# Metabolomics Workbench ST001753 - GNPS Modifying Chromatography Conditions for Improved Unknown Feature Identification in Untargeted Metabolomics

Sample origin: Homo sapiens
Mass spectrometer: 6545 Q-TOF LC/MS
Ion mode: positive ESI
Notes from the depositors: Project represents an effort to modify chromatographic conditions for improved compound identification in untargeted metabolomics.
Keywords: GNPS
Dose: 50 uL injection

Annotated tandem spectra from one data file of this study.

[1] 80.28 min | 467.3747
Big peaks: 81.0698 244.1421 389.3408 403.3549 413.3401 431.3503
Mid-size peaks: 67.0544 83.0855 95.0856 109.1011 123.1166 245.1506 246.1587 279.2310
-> Likely formula C28H50O5 ([M+H]+, ion C28H51O5+).

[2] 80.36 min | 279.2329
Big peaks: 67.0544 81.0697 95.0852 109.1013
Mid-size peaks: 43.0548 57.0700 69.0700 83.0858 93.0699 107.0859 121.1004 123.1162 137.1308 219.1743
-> The ion is C18H31O2+.

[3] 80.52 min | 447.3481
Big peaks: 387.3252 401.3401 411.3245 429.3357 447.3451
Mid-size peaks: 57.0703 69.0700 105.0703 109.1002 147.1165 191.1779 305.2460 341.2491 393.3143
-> The ion is C28H47O4+.

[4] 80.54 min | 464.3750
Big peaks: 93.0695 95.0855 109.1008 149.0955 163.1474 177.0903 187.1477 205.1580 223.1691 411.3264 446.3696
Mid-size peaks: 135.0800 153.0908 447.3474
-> Best ion formula, uncertain: C28H50NO4+.

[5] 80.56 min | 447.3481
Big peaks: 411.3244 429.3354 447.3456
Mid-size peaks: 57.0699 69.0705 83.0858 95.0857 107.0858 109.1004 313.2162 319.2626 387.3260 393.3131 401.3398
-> The ion is C28H47O4+.

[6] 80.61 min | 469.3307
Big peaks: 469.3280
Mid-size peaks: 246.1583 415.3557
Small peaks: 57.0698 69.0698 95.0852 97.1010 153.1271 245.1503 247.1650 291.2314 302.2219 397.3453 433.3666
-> The ion is C28H46NaO4+. Another ion of the same compound would help confirm this.

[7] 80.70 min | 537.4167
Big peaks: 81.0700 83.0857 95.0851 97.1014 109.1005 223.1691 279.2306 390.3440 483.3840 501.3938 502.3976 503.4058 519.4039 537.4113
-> Best ion formula, uncertain: C32H57O6+.

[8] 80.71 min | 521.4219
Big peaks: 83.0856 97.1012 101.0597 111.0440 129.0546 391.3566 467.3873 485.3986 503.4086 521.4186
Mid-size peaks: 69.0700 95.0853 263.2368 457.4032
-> Formula only (level 4): ion C32H57O5+; adduct uncertain.

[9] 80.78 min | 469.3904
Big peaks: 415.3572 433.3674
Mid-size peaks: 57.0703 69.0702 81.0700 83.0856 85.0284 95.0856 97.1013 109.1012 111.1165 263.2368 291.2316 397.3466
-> Best ion formula, uncertain: C28H53O5+.

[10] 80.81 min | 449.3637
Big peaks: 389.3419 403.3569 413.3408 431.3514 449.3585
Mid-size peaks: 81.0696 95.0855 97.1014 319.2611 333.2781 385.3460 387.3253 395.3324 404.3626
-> The ion is C28H49O4+.

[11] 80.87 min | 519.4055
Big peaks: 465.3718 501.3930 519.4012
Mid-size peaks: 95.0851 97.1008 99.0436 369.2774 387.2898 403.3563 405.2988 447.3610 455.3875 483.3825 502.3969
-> The ion is C32H55O5+.

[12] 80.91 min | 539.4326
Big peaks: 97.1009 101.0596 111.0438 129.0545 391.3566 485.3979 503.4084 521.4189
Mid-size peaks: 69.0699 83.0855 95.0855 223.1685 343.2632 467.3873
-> Best ion formula, uncertain: C32H59O6+.

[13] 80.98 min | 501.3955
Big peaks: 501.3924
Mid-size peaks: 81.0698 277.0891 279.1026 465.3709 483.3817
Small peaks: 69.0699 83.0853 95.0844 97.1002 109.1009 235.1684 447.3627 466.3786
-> Best ion formula, uncertain: C32H53O4+.

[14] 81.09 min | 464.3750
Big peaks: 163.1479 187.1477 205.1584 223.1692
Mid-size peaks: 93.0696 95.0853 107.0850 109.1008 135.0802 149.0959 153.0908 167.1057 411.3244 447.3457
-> Best ion formula, uncertain: C28H50NO4+.

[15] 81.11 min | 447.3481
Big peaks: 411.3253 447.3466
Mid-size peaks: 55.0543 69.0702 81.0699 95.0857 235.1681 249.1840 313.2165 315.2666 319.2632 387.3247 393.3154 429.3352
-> The ion is C28H47O4+.

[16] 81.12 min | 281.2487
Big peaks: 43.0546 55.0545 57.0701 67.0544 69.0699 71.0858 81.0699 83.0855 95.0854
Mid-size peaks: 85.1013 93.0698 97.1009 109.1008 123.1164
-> The ion is C18H33O2+. Class: Fatty Acyls.
Possible structures for C18H34O3 [M+H-H2O]+ (probability): 0.30 10-Oxooctadecanoic acid, CCCCCCCCC(=O)CCCCCCCCC(=O)O | 0.03 FA 18:1+1O, CCCCCCCCC1OC1CCCCCCCC(=O)O | 0.67 other

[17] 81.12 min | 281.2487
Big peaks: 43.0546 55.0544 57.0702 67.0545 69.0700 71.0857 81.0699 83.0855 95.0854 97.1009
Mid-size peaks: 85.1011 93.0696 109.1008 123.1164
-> The ion is C18H33O2+.
Possible structures for C18H34O3 [M+H-H2O]+ (probability): 0.30 10-Oxooctadecanoic acid, CCCCCCCCC(=O)CCCCCCCCC(=O)O | 0.03 FA 18:1+1O, CCCCCCCCC1OC1CCCCCCCC(=O)O | 0.67 other

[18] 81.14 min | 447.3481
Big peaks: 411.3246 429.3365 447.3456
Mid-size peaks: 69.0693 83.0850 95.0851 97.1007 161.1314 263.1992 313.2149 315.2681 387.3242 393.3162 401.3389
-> The ion is C28H47O4+.

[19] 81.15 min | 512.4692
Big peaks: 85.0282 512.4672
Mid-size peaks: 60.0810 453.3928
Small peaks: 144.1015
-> Fragments are those of a acylcarnitine. Mass fits CAR 24:0, C31H61NO4, as [M+H]+.

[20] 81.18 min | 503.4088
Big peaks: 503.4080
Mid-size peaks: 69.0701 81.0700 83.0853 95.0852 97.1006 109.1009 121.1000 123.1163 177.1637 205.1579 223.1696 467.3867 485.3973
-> The ion is C32H55O4+.

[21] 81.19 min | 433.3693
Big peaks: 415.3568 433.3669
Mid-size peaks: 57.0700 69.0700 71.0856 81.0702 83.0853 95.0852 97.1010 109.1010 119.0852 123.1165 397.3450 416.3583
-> The ion is C28H49O3+.

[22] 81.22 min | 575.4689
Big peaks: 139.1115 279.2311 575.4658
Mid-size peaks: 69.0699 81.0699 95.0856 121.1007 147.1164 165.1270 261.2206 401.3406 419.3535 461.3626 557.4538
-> Best ion formula, uncertain: C36H63O5+.

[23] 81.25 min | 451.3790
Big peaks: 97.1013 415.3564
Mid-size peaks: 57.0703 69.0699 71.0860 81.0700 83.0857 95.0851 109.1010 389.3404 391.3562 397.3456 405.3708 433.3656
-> The ion is C28H51O4+.

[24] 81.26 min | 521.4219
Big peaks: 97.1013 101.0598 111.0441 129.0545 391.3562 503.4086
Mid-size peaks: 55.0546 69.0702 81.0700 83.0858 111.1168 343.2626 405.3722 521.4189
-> Best ion formula, uncertain: C32H57O5+. Another ion of the same compound would help confirm this.

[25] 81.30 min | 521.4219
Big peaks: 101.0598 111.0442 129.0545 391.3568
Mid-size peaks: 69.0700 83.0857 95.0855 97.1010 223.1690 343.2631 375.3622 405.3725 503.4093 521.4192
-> Precursor ion composition C32H57O5+; no structure assigned.

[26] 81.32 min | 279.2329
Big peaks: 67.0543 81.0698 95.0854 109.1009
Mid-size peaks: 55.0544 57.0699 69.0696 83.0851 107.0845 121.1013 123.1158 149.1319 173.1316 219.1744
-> The ion is C18H31O2+. Class: Fatty Acyls.

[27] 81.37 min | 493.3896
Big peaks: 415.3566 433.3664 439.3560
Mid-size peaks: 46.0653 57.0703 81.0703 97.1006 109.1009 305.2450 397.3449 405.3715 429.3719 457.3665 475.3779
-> The ion is C30H53O5+.

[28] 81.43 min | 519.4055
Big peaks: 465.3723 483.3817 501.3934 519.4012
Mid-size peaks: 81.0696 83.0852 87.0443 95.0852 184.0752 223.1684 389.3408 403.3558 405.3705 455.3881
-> Best ion formula, uncertain: C32H55O5+.

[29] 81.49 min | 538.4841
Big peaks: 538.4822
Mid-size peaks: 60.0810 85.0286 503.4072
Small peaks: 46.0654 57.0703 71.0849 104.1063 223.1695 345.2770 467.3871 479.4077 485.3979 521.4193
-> [M+H]+ of CAR 26:1, C33H63NO4 (rule-based lipid annotation). The chain is known only by its carbons and double bonds.

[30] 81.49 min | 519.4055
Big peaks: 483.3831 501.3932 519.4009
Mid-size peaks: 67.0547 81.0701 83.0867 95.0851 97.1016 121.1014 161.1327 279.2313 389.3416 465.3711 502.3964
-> The ion is C32H55O5+.

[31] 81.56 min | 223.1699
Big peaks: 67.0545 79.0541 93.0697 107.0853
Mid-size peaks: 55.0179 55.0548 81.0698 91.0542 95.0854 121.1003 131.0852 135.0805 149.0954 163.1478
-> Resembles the [M+H]+ spectrum of FA 18:4 (m/z 277.2162); the precursor differs by -C4H6. 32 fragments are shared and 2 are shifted. Ion C14H23O2+, neutral C14H22O2. The link is tentative.

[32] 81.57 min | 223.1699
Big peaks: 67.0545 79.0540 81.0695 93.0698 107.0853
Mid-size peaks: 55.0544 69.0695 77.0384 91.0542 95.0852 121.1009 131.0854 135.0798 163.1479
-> The ion is C14H23O2+.

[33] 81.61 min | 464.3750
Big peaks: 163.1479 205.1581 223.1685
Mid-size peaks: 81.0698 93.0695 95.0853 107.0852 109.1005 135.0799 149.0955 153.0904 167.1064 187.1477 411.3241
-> Best ion formula, uncertain: C28H50NO4+.
